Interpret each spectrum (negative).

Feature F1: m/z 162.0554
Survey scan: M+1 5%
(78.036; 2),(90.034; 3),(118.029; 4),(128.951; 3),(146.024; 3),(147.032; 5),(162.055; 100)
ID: Ion formula probably C9H8NO2-. May be an in-source fragment. Eluted at 32 s. CE 57.
Peak assignments: 78.036 C5H4N- (C4H4O2 lost); 90.034 C6H4N- (C3H4O2 lost); 118.029 C7H4NO- (C2H4O lost); 162.055 C9H8NO2- precursor

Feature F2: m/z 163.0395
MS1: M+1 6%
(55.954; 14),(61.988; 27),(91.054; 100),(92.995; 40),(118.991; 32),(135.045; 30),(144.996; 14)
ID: Ion formula C9H7O3-; adduct and structure open. Eluted at 45 s. CE 57.
Peak assignments: 91.054 C7H7- (C2O3 lost); 135.045 C8H7O2- (CO lost)

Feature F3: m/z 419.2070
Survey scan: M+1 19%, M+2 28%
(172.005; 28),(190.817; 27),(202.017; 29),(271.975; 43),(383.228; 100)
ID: C18H32ClN4O5-; most likely C18H32N4O5 as [M+Cl]-. No structure assigned. Class: Polypeptides. This ion alone may not settle the call. Eluted at 137 s. CE 57.
Peak assignments: 202.017 C10H5ClN3-; 383.228 C18H31N4O5- (HCl lost)

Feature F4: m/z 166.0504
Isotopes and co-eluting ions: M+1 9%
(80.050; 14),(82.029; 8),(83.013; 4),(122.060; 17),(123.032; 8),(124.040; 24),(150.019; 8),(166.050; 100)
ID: C8H8NO3-; most likely C8H9NO3 as [M-H]-. No structure assigned. Eluted at 26 s. CE 57.
Peak assignments: 80.050 C5H6N- (C3H2O3 lost); 82.029 C4H4NO- (C4H4O2 lost); 83.013 C4H3O2- (C4H5NO lost); 122.060 C7H8NO- (CO2 lost); 124.040 C6H6NO2- (C2H2O lost); 150.019 C7H4NO3- (CH4 lost); 166.050 C8H8NO3- precursor

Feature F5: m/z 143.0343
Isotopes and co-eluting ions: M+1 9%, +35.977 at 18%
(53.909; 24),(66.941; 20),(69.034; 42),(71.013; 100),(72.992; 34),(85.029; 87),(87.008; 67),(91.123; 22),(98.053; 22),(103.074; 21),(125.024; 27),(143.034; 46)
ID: Ion formula C6H7O4-; adduct and structure open. Eluted at 155 s. CE 57.
Peak assignments: 69.034 C4H5O- (C2H2O3 lost); 71.013 C3H3O2- (C3H4O2 lost); 72.992 C2HO3- (C4H6O lost); 85.029 C4H5O2- (C2H2O2 lost); 87.008 C3H3O3- (C3H4O lost); 125.024 C6H5O3- (H2O lost); 143.034 C6H7O4- precursor

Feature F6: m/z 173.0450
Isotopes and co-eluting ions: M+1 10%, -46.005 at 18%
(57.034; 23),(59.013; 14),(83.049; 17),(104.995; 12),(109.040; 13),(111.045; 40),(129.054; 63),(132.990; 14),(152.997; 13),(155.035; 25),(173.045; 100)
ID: Ion formula C7H9O5-; adduct and structure open. Eluted at 55 s. CE 57.
Peak assignments: 57.034 C3H5O- (C4H4O4 lost); 59.013 C2H3O2- (C5H6O3 lost); 83.049 C5H7O- (C2H2O4 lost); 111.045 C6H7O2- (CH2O3 lost); 129.054 C6H9O3- (CO2 lost); 155.035 C7H7O4- (H2O lost); 173.045 C7H9O5- precursor

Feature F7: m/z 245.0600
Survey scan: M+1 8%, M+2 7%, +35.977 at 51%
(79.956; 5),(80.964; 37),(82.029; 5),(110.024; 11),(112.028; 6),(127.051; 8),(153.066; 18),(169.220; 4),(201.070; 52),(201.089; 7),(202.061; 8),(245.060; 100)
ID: Formula only (level 4): C9H14N2O4S, [M-H]-. Eluted at 100 s. CE 57.
Peak assignments: 80.964 HO3S- (C9H12N2O lost); 82.029 C4H4NO- (C5H9NO3S lost); 110.024 C5H4NO2- (C4H9NO2S lost); 127.051 C5H7N2O2- (C4H6O2S lost); 153.066 C7H9N2O2- (C2H4O2S lost); 201.070 C8H13N2O2S- (CO2 lost); 245.060 C9H13N2O4S- precursor

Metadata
MS platform: Thermo Q Exactive HF hybrid Orbitrap
Preparation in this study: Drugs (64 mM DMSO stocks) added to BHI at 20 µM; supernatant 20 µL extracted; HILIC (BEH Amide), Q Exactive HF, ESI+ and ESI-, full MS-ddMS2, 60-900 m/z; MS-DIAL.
Material: bacterial growth medium
Dose: 20 µM
Medium: Brain Heart Infusion
Run type: medium control
Run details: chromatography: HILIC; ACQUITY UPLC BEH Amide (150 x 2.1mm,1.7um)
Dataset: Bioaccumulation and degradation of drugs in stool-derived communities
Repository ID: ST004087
